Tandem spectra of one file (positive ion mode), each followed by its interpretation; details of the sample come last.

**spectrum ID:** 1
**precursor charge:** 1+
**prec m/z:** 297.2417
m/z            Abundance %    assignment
81.0701        100.00         C6H9+
95.0856        99.71          C7H11+
109.1013       60.50          C8H13+ (loss of C10H20O3)
279.2315       56.10          C18H31O2+ (loss of H2O)
67.0546        54.54          C5H7+
123.1168       29.44          C9H15+ (loss of C9H18O3)
121.1012       27.93          C9H13+ (loss of C9H20O3)
135.1168       25.39          C10H15+ (loss of C8H18O3)
261.2210       24.07          C18H29O+ (loss of 2 H2O)
69.0702        23.55          C5H9+
93.0700        19.85          C7H9+
107.0856       19.82          C8H11+ (loss of C10H22O3)
83.0857        19.34          C6H11+
161.1326       17.57          C12H17+ (loss of C6H16O3)
147.1169       16.70          C11H15+ (loss of C7H18O3)
297.2419       16.65          precursor
71.0495        16.50          C4H7O+
97.1012        16.31          C7H13+
85.0649        13.71          C5H9O+
133.1012       13.49          C10H13+ (loss of C8H20O3)
137.1325       13.16          C10H17+ (loss of C8H16O3)
280.2350       12.26
55.0548        11.72          C4H7+
79.0545        11.71          C6H7+
119.0856       11.34          C9H11+ (loss of C9H22O3)
243.2106       10.78          C18H27+ (loss of 3 H2O)
149.1326       10.13          C11H17+ (loss of C7H16O3)
105.0700       8.31           C8H9+ (loss of C10H24O3)
-> Ion formula C18H33O3+; adduct and structure open. Estimated probability 1.00. Observed at 278 s.

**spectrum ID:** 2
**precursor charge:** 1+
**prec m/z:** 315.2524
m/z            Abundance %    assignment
81.0700        100.00         C6H9+
95.0855        96.58          C7H11+
279.2314       68.80          C18H31O2+ (loss of 2 H2O)
109.1012       64.65          C8H13+
67.0546        52.64          C5H7+
123.1168       34.89          C9H15+ (loss of C9H20O4)
261.2210       28.69          C18H29O+ (loss of 3 H2O)
121.1012       28.37          C9H13+ (loss of C9H22O4)
135.1167       22.73          C10H15+ (loss of C8H20O4)
69.0702        20.28          C5H9+
161.1326       19.04          C12H17+ (loss of C6H18O4)
93.0699        18.23          C7H9+
107.0855       17.92          C8H11+
83.0857        17.70          C6H11+
147.1168       17.32          C11H15+ (loss of C7H20O4)
280.2349       15.44
97.1012        15.28          C7H13+
297.2417       14.53          C18H33O3+ (loss of H2O)
137.1324       14.31          C10H17+ (loss of C8H18O4)
133.1012       13.44          C10H13+ (loss of C8H22O4)
243.2106       13.33          C18H27+ (loss of H8O4)
85.0649        11.51          C5H9O+
119.0855       10.79          C9H11+ (loss of C9H24O4)
149.1325       10.55          C11H17+ (loss of C7H18O4)
79.0544        10.25          C6H7+
55.0547        9.50           C4H7+
71.0495        9.24           C4H7O+
165.1275       8.69           C11H17O+ (loss of C7H18O3)
-> Likely formula C18H34O4 ([M+H]+, ion C18H35O4+). Estimated probability 0.80. Observed at 279 s.
Possible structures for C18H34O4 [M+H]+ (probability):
  18-hydroxy-(9,10)-epoxy-octadecanoate, O=C(O)CCCCCCCC1OC1CCCCCCCCO, p=10%
  other, p=90%

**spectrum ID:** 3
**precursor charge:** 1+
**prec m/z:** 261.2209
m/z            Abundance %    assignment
261.2211       100.00         precursor
121.1012       46.46          C9H13+ (loss of C9H16O)
243.2108       34.23          C18H27+ (loss of H2O)
135.1169       29.47          C10H15+ (loss of C8H14O)
147.1169       20.98          C11H15+ (loss of C7H14O)
81.0701        20.91          C6H9+ (loss of C12H20O)
161.1326       20.14          C12H17+ (loss of C6H12O)
93.0700        18.95          C7H9+ (loss of C11H20O)
95.0856        17.49          C7H11+ (loss of C11H18O)
133.1011       13.40          C10H13+ (loss of C8H16O)
67.0546        13.26          C5H7+ (loss of C13H22O)
107.0855       12.85          C8H11+ (loss of C10H18O)
119.0855       11.03          C9H11+ (loss of C9H18O)
145.1013       10.95          C11H13+ (loss of C7H16O)
79.0545        10.83          C6H7+ (loss of C12H22O)
149.1325       10.74          C11H17+ (loss of C7H12O)
131.0856       10.28          C10H11+ (loss of C8H18O)
109.1013       9.97           C8H13+ (loss of C10H16O)
91.0543        9.74           C7H7+ (loss of C11H22O)
163.1483       7.21           C12H19+ (loss of C6H10O)
159.1168       6.86           C12H15+ (loss of C6H14O)
105.0700       6.57           C8H9+ (loss of C10H20O)
244.2142       6.54
175.1482       6.20           C13H19+ (loss of C5H10O)
173.1327       6.16           C13H17+ (loss of C5H12O)
187.1478       5.15           C14H19+ (loss of C4H10O)
69.0703        5.15           C5H9+ (loss of C13H20O)
122.1046       4.84
-> Ion formula C18H29O+; adduct and structure open. Likely class: Fatty Acyls. Estimated probability 1.00. Observed at 280 s.

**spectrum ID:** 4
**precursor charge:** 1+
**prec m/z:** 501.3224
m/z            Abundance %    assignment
149.0962       100.00         C10H13O+
175.1481       71.78          C13H19+
455.3163       51.22          C29H43O4+ (loss of CH2O2)
185.1326       47.27          C14H17+
187.1482       45.92          C14H19+
159.1170       42.14          C12H15+
109.1014       38.38          C8H13+
135.1167       35.96          C10H15+
199.1483       34.03          C15H19+
173.1327       32.35          C13H17+
95.0857        32.23          C7H11+
437.3048       31.59          C29H41O3+ (loss of CH2O2 + H2O)
55.0548        28.42          C4H7+
145.1012       28.32          C11H13+
119.0856       27.86          C9H11+
161.1327       27.83          C12H17+
147.1170       27.27          C11H15+
483.3105       27.17          C30H43O5+ (loss of H2O)
233.1539       27.15          C15H21O2+
133.1014       25.59          C10H13+
217.1593       24.80          C15H21O+
501.3196       24.24          precursor
419.2947       21.23          C29H39O2+ (loss of CH6O4)
456.3187       21.06
221.1541       20.79          C14H21O2+
107.0858       20.46          C8H11+
171.1163       19.64          C13H15+
81.0700        18.73          C6H9+
-> Likely formula C30H44O6 ([M+H]+, ion C30H45O6+). Likely class: Prenol lipids. Estimated probability 0.97. Observed at 280 s.
Possible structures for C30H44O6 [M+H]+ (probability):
  Diospyric acid a, C=C1CCC2(C(=O)O)CCC3(C)C(=CCC4C5(C)CCC(O)C(C)(C(=O)O)C5CCC43C)C2C1(C)O, p=8%
  CC1=C(C)C2C3=CCC4C5(C)CC(O)C(O)C(C)(C(=O)O)C5CCC4(C)C3(C)CCC2C(C(=O)O)C1, p=4%
  CC1CC(=O)C2(C)CCC3(C)C(=C(O)C(=O)C4C5(C)CCC(O)C(C)(C(=O)O)C5CCC43C)C2C1C, p=4%
  CC1(C)C=C2C3=CCC4C5(C)CC(O)C(O)C(C)(C(=O)O)C5CCC4(C)C3(C)CCC2(C(=O)O)CC1, p=3%
  other, p=81%

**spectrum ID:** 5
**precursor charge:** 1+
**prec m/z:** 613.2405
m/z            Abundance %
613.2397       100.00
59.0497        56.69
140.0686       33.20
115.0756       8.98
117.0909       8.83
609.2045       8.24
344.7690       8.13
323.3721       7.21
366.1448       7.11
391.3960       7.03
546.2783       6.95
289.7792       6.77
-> Not annotated. Observed at 282 s.

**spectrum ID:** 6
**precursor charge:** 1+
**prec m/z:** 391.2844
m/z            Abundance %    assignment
309.2572       100.00         C23H33+ (loss of CH6O4)
355.2635       58.98          C24H35O2+ (loss of 2 H2O)
145.1013       51.66          C11H13+
373.2740       28.08          C24H37O3+ (loss of H2O)
310.2606       27.27
337.2524       21.47          C24H33O+ (loss of 3 H2O)
149.1326       19.65          C11H17+
356.2669       18.42
215.1797       13.05          C16H23+ (loss of C8H16O4)
199.1482       11.42          C15H19+ (loss of C9H20O4)
201.1638       10.52          C15H21+ (loss of C9H18O4)
147.1169       9.28           C11H15+
213.1638       8.95           C16H21+ (loss of C8H18O4)
374.2773       8.44
109.1013       7.72           C8H13+
107.0856       7.70           C8H11+
319.2416       7.65           C24H31+ (loss of H8O4)
95.0856        7.40           C7H11+
161.1326       7.30           C12H17+
159.1170       7.13           C12H15+
227.1794       6.74           C17H23+ (loss of C7H16O4)
81.0701        6.66           C6H9+
121.1012       6.46           C9H13+
245.1538       6.41           C16H21O2+ (loss of C8H18O2)
338.2559       6.19
119.0855       5.98           C9H11+
146.1046       5.55
133.1012       5.41           C10H13+
-> Neutral formula C24H38O4 ([M+H]+); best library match 12-Ketolithocholic acid, SMILES CC(CCC(=O)O)C1CCC2C3CCC4CC(O)CCC4(C)C3CC(=O)C12C. Isomers are not excluded. Compound class: Lipids and lipid-like molecules > Steroids and steroid derivatives. Observed at 283 s.

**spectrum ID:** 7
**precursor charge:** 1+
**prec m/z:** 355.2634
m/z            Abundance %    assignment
309.2572       100.00         C23H33+ (loss of CH2O2)
355.2637       76.22          precursor
145.1013       61.62          C11H13+
310.2606       27.20
149.1326       25.17          C11H17+
337.2527       13.23          C24H33O+ (loss of H2O)
199.1482       11.17          C15H19+ (loss of C9H16O2)
147.1169       8.65           C11H15+
109.1013       7.85           C8H13+
213.1640       7.69           C16H21+ (loss of C8H14O2)
81.0701        7.61           C6H9+
215.1799       7.34           C16H23+ (loss of C8H12O2)
245.1537       7.32           C16H21O2+ (loss of C8H14)
159.1170       7.14           C12H15+ (loss of C12H20O2)
107.0856       6.93           C8H11+
95.0856        6.50           C7H11+
146.1046       6.49
201.1637       6.20           C15H21+ (loss of C9H14O2)
161.1328       5.76           C12H17+ (loss of C12H18O2)
121.1013       5.65           C9H13+
163.1482       5.33           C12H19+ (loss of C12H16O2)
227.1794       5.10           C17H23+ (loss of C7H12O2)
135.1168       4.93           C10H15+
119.0857       4.89           C9H11+
93.0700        4.73           C7H9+
133.1013       4.48           C10H13+
338.2563       4.46
319.2415       4.40           C24H31+ (loss of 2 H2O)
-> Ion formula C24H35O2+; adduct and structure open. Likely class: Steroids and steroid derivatives. Possibly formed in the source. Estimated probability 1.00. Observed at 284 s.

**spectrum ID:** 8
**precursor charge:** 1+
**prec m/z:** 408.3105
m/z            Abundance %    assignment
309.2571       100.00         C23H33+ (loss of CH9NO4)
355.2635       80.13          C24H35O2+ (loss of 2 H2O + NH3)
373.2741       78.32          C24H37O3+ (loss of H2O + NH3)
145.1013       36.23          C11H13+
310.2606       29.15
337.2525       26.07          C24H33O+ (loss of H9NO3)
391.2844       23.32          C24H39O4+ (loss of NH3)
374.2774       23.05
356.2668       21.94
149.1326       15.01          C11H17+
215.1797       9.99           C16H23+ (loss of C8H19NO4)
319.2420       7.82
199.1481       7.47           C15H19+
213.1639       7.24           C16H21+ (loss of C8H21NO4)
201.1638       6.98           C15H21+
338.2560       6.89
147.1169       6.75           C11H15+
392.2881       6.73
245.1538       6.14
109.1013       5.64           C8H13+
159.1169       5.39           C12H15+
107.0856       5.26           C8H11+
95.0856        5.21           C7H11+
227.1792       4.79
161.1326       4.46           C12H17+
163.1482       4.37           C12H19+
119.0855       4.26           C9H11+
146.1046       4.08
-> [M+NH4]+ of C24H38O4. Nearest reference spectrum 12-Ketolithocholic acid, CC(CCC(=O)O)C1CCC2C3CCC4CC(O)CCC4(C)C3CC(=O)C12C; the fit is partial, so an isomer is as likely. Class: Steroids and steroid derivatives. Observed at 285 s.

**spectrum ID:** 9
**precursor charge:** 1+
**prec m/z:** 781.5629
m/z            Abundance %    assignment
309.2570       100.00         C23H33+
373.2743       92.09          C24H37O3+
355.2636       76.61          C24H35O2+
391.2848       30.32          C24H39O4+
145.1013       29.93          C11H13+
337.2523       24.38          C24H33O+
310.2605       20.23
374.2775       19.70
356.2669       16.59
149.1328       14.55          C11H17+
392.2889       8.09
201.1638       7.28           C15H21+
319.2420       6.94           C24H31+
215.1798       5.93           C16H23+
245.1535       5.58           C16H21O2+
109.1014       5.54           C8H13+
147.1167       5.49           C11H15+
199.1480       5.06           C15H19+
161.1325       4.63           C12H17+
107.0856       4.46           C8H11+
338.2541       4.40
447.3479       3.99
81.0702        3.95
121.1012       3.93
255.1733       3.83
213.1638       3.73
119.0858       2.26
171.1173       2.19
-> Ion formula C48H77O8+; adduct and structure open. Likely class: Steroids and steroid derivatives. Estimated probability 1.00. Observed at 285 s.

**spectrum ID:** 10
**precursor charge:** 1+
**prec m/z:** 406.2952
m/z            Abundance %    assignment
371.2584       100.00         C24H35O3+ (loss of H2O + NH3)
325.2525       65.87          C23H33O+ (loss of CH7NO3)
372.2619       29.35
147.1169       28.81          C11H15+
389.2690       19.62          C24H37O4+ (loss of NH3)
353.2479       19.26          C24H33O2+ (loss of 2 H2O + NH3)
326.2558       18.49
145.1012       10.30          C11H13+
335.2370       8.17           C24H31O+ (loss of H9NO3)
307.2416       7.79           C23H31+ (loss of CH9NO4)
390.2721       5.66
165.1276       5.48           C11H17O+
354.2513       5.41
161.1326       4.20           C12H17+
213.1639       4.16           C16H21+ (loss of C8H19NO4)
199.1483       4.02           C15H19+
211.1483       3.68
148.1201       3.14
159.1170       2.53
229.1588       2.47
336.2411       2.47
197.1325       2.21
243.1380       2.05
-> Likely formula C24H36O4 ([M+NH4]+, ion C24H40NO4+). Likely class: Steroids and steroid derivatives. Estimated probability 0.98. Observed at 288 s.
Possible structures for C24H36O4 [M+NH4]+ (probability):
  3,12-Diketocholanic acid, CC(CCC(=O)O)C1CCC2C3CCC4CC(=O)CCC4(C)C3CC(=O)C12C, p=45%
  3,7-Diketocholanic acid, CC(CCC(=O)O)C1CCC2C3C(=O)CC4CC(=O)CCC4(C)C3CCC12C, p=7%
  other, p=48%

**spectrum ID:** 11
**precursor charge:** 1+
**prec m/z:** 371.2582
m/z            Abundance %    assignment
147.1170       100.00         C11H15+
325.2525       88.87          C23H33O+ (loss of CH2O2)
145.1013       38.04          C11H13+
371.2585       28.61          precursor
326.2560       23.33
353.2478       17.00          C24H33O2+ (loss of H2O)
199.1482       13.76          C15H19+ (loss of C9H16O3)
307.2415       13.66          C23H31+ (loss of CH2O2 + H2O)
161.1327       11.82          C12H17+
148.1202       11.68
335.2368       11.23          C24H31O+ (loss of 2 H2O)
165.1276       10.44          C11H17O+
211.1483       10.04          C16H19+ (loss of C8H16O3)
213.1640       9.64           C16H21+ (loss of C8H14O3)
197.1326       9.04           C15H17+ (loss of C9H18O3)
105.0700       8.75           C8H9+
159.1171       8.70           C12H15+
119.0856       8.28           C9H11+
133.1012       8.21           C10H13+
107.0856       7.87           C8H11+
95.0857        6.06           C7H11+
81.0701        4.99           C6H9+
157.1014       4.97           C12H13+
354.2522       4.60
243.1385       4.47           C16H19O2+ (loss of C8H16O)
109.1013       4.42           C8H13+
93.0699        4.39           C7H9+
146.1046       4.39
-> Ion formula C24H35O3+; adduct and structure open. Likely class: Steroids and steroid derivatives. Estimated probability 1.00. Observed at 288 s.

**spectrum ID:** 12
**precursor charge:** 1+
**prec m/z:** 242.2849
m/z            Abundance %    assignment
242.2844       100.00         precursor
57.0704        32.35          C4H9+ (loss of C12H27N)
71.0859        26.78          C5H11+ (loss of C11H25N)
85.1014        14.25          C6H13+ (loss of C10H23N)
81.0701        3.77
109.1011       2.38
95.0855        2.35
83.0856        1.86           C6H11+ (loss of C10H25N)
86.0967        1.58           C5H12N+ (loss of C11H24)
123.0442       1.41
107.0855       1.35
84.0806        1.32
71.0495        1.30
72.0892        1.30
171.8853       1.24
69.0700        1.24
121.1012       1.23
123.1166       1.20
133.1017       1.18
168.0726       1.17
172.0870       1.12
79.0546        1.08
97.1012        1.07
72.0811        1.05
131.0858       1.05
137.0592       1.01
135.1173       0.97
91.9247        0.97
-> Ion formula C16H36N+; adduct and structure open. Likely class: Organonitrogen compounds. Estimated probability 1.00. Observed at 291 s.

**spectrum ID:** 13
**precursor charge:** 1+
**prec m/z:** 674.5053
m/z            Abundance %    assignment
59.0496        100.00         C3H7O+
117.0911       39.40          C6H13O2+
175.1329       12.49          C9H19O3+
57.0340        6.83           C3H5O+
115.0754       5.27           C6H11O2+
233.1749       4.50           C12H25O4+
447.3468       3.45
60.0530        2.31
99.0806        2.16
-> C33H68O12, seen as [M+NH4]+; assigned to PPG (11), CC(O)COC(C)COC(C)COC(C)COC(C)COC(C)COC(C)COC(C)COC(C)COC(C)COC(C)CO. Likely class: Organooxygen compounds. Estimated probability 0.94. Observed at 292 s.
Possible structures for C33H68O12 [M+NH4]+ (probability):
  PPG (11), CC(O)COC(C)COC(C)COC(C)COC(C)COC(C)COC(C)COC(C)COC(C)COC(C)COC(C)CO, p=94%
  other, p=6%

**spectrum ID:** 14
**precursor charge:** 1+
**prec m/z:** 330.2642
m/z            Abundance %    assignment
81.0701        100.00         C6H9+
277.2160       97.66          C18H29O2+ (loss of 2 H2O + NH3)
121.1013       90.58          C9H13+
95.0856        74.61          C7H11+
109.1013       74.17          C8H13+
67.0547        73.63          C5H7+
135.1168       68.36          C10H15+ (loss of C8H21NO4)
268.2635       61.96          C17H34NO+ (loss of CH2O3)
93.0700        55.71          C7H9+
107.0856       49.85          C8H11+
173.1177       39.94          C9H17O3+ (loss of C9H19NO)
83.0857        31.86          C6H11+
133.1012       31.71          C10H13+ (loss of C8H23NO4)
119.0856       30.98          C9H11+
79.0545        30.49          C6H7+
149.1323       29.88          C11H17+ (loss of C7H19NO4)
69.0703        29.05          C5H9+
139.1119       28.83          C9H15O+ (loss of C9H21NO3)
259.2057       25.27          C18H27O+ (loss of H9NO3)
161.1326       24.98          C12H17+ (loss of C6H19NO4)
123.1169       24.58          C9H15+
149.0967       20.36          C10H13O+ (loss of C8H23NO3)
195.1378       20.30
97.1015        20.28          C7H13+
278.2184       20.04
55.0547        19.58          C4H7+
155.1065       18.86          C9H15O2+ (loss of C9H21NO2)
147.1169       18.49          C11H15+ (loss of C7H21NO4)
-> Ion formula C18H36NO4+; adduct and structure open. Estimated probability 1.00. Observed at 294 s.

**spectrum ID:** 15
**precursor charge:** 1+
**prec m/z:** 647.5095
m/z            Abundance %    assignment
279.2316       100.00         C18H31O2+
297.2419       47.73          C18H33O3+
95.0856        34.57          C7H11+
81.0701        33.01          C6H9+
261.2212       25.56          C18H29O+
109.1013       24.44          C8H13+
280.2350       16.25
67.0546        15.47          C5H7+
123.1169       15.45          C9H15+
135.1168       11.46          C10H15+
121.1012       10.90          C9H13+
243.2108       9.32           C18H27+
298.2453       8.81
161.1326       8.76           C12H17+
147.1169       7.97           C11H15+
137.1325       7.87           C10H17+
107.0856       6.79           C8H11+
69.0702        6.10           C5H9+
93.0700        5.82           C7H9+
83.0857        5.82           C6H11+
97.1013        5.74           C7H13+
133.1013       5.44           C10H13+
315.2528       5.32           C18H35O4+
149.1326       5.06           C11H17+
165.1275       4.43           C11H17O+
173.1327       4.39           C13H17+
262.2247       4.34
187.1482       4.18           C14H19+
-> Ion formula C36H71O9+; adduct and structure open. This ion alone may not settle the call. Estimated probability 0.96. Observed at 296 s.

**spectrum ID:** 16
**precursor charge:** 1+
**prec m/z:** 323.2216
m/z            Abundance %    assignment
123.0441       100.00         C7H7O2+
305.2107       53.91          C19H29O3+ (loss of H2O)
306.2141       14.26
62.0605        7.12
124.0475       6.85
163.0755       5.73           C10H11O2+ (loss of C9H20O2)
95.0857        5.33           C7H11+
277.2163       4.84           C18H29O2+ (loss of CH2O2)
149.0599       3.77
111.0442       3.71
81.0702        3.56
323.2206       3.31           precursor
69.0702        3.20
137.0596       2.79
67.0547        2.20
109.1013       2.15
83.0856        2.01
-> Likely formula C19H30O4 ([M+H]+, ion C19H31O4+). Estimated probability 0.98. Observed at 296 s.
Possible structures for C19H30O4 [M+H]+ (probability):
  O=C(O)CCCCCCCCCCCCc1cc(O)cc(O)c1 (in silico), p=17%
  other, p=83%

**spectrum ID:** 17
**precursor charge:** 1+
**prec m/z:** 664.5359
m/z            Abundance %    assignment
279.2318       100.00         C18H31O2+
297.2420       60.55          C18H33O3+
95.0856        32.35          C7H11+
81.0701        27.83          C6H9+
261.2210       26.98          C18H29O+
280.2348       18.01
109.1012       16.60          C8H13+
123.1169       16.44          C9H15+
135.1170       9.84           C10H15+
67.0546        9.48           C5H7+
298.2453       9.12
315.2530       9.12           C18H35O4+
147.1170       8.38           C11H15+
161.1325       7.78           C12H17+
121.1013       7.37           C9H13+
93.0700        7.26           C7H9+
243.2109       7.26           C18H27+
137.1322       7.21           C10H17+
447.3491       5.88
107.0857       5.87           C8H11+
97.1014        5.72           C7H13+
133.1011       5.27           C10H13+
179.1431       5.02           C12H19O+
165.1279       4.84           C11H17O+
149.1334       3.05
69.0702        2.94
333.2607       2.80
262.2243       2.74
-> Likely formula C36H70O9 ([M+NH4]+, ion C36H74NO9+). Likely class: Fatty Acyls. Estimated probability 0.94. Observed at 296 s.

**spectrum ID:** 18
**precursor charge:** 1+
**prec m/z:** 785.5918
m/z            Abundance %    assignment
357.2794       100.00         C24H37O2+
358.2827       28.00
339.2688       13.15          C24H35O+
215.1799       7.04           C16H23+
195.1381       5.74           C12H19O2+
135.1168       5.58           C10H15+
221.1540       5.13           C14H21O2+
149.1327       5.03           C11H17+
175.1484       4.97           C13H19+
321.2575       4.85           C24H33+
81.0702        4.82           C6H9+
243.2107       4.73           C18H27+
189.1638       4.64           C14H21+
247.1694       4.57           C16H23O2+
161.1328       4.49           C12H17+
147.1171       4.29           C11H15+
95.0857        4.10           C7H11+
107.0856       3.77
121.1012       3.74
229.1953       3.61
275.2004       3.59
340.2723       3.44
109.1013       3.26
133.1013       2.69
203.1799       2.65
181.1225       2.57
201.1638       2.56
261.1850       2.54
-> Ion formula C48H81O8+; adduct and structure open. Likely class: Steroids and steroid derivatives. Estimated probability 1.00. Observed at 298 s.
Possible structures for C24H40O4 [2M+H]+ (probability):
  Hyodeoxycholic acid, CC(CCC(=O)O)C1CCC2C3CC(O)C4CC(O)CCC4(C)C3CCC12C, p=30%
  ChenoDeoxyCholic acid, CC(CCC(=O)O)C1CCC2C3C(O)CC4CC(O)CCC4(C)C3CCC12C, p=12%
  CC(CCC(=O)O)C1CCC2C3CCC4CC(O)CCC4(C)C3C(O)CC12C, p=4%
  other, p=54%

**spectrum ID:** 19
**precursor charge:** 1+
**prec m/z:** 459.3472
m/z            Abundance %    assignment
233.1538       100.00         C15H21O2+
177.1639       87.60          C13H21+
187.1483       83.06          C14H19+
95.0856        50.49          C7H11+
189.1639       44.19          C14H21+
121.1012       43.68          C9H13+
201.1638       42.65          C15H21+
173.1326       41.87          C13H17+
175.1482       40.38          C13H19+
247.1692       38.16          C16H23O2+
119.0856       38.01          C9H11+
161.1327       33.45          C12H17+
145.1013       32.13          C11H13+
107.0856       27.83          C8H11+
203.1796       27.59          C15H23+
109.1013       26.90          C8H13+
149.1327       26.86          C11H17+
147.1169       26.10          C11H15+
159.1170       23.52          C12H15+
219.1385       23.08          C14H19O2+
81.0701        22.28          C6H9+
423.3263       20.94          C29H43O2+ (loss of 2 H2O)
163.1483       19.74          C12H19+
133.1012       19.34          C10H13+
441.3372       18.80          C29H45O3+ (loss of H2O)
135.1168       18.33          C10H15+
234.1574       15.78
205.1587       14.56          C14H21O+
-> Likely formula C29H46O4 ([M+H]+, ion C29H47O4+). Likely class: Prenol lipids. Estimated probability 0.98. Observed at 299 s.

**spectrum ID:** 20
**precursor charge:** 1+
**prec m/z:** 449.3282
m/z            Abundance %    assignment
289.2158       100.00         C19H29O2+ (loss of C8H16O3)
271.2055       47.71          C19H27O+ (loss of C8H18O4)
355.2636       32.13          C24H35O2+ (loss of C3H10O3)
253.1953       30.66
431.3157       29.13          C27H43O4+ (loss of H2O)
60.0449        23.11
290.2188       20.52
449.3272       17.09          precursor
373.2738       16.65          C24H37O3+ (loss of C3H8O2)
59.0609        15.38
337.2526       13.71          C24H33O+ (loss of C3H12O4)
147.1166       10.33          C11H15+
432.3190       10.33
85.0649        9.25           C5H9O+
95.0855        8.89           C7H11+
272.2094       8.70
113.0595       8.57           C6H9O2+
81.0701        8.07           C6H9+
145.1019       7.52           C11H13+
159.1174       6.43           C12H15+
121.1013       6.39           C9H13+
107.0857       6.20           C8H11+
161.1330       6.09           C12H17+
109.1012       5.96           C8H13+
149.0963       5.63           C10H13O+
133.1013       5.28           C10H13+
254.1990       4.92
157.1017       4.88           C12H13+
-> Likely formula C27H44O5 ([M+H]+, ion C27H45O5+). Estimated probability 0.98. Observed at 300 s.

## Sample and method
Sample origin: Mus musculus
Mass spectrometer: QExactive
Preparation in this study: Fecal pellets dried, homogenized, extracted with 50% methanol, resuspended in 50:50 methanol/water. UHPLC Kinetex C18 with water/acetonitrile 0.1% formic acid gradient, Q Exactive, positive mode, data-dependent MS2.
Sample: strain: DBA/2J; time: 2 weeks; material: feces
Project: Mouse Paroxetine administration
